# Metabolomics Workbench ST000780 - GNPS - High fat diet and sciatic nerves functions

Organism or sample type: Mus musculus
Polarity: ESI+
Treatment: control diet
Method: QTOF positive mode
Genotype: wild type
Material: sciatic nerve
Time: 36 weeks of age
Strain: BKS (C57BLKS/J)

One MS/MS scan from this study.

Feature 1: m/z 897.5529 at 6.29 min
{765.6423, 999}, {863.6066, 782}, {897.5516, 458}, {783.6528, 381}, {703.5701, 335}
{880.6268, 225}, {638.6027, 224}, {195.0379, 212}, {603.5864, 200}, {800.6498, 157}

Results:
1 (897.5529): Unassigned.
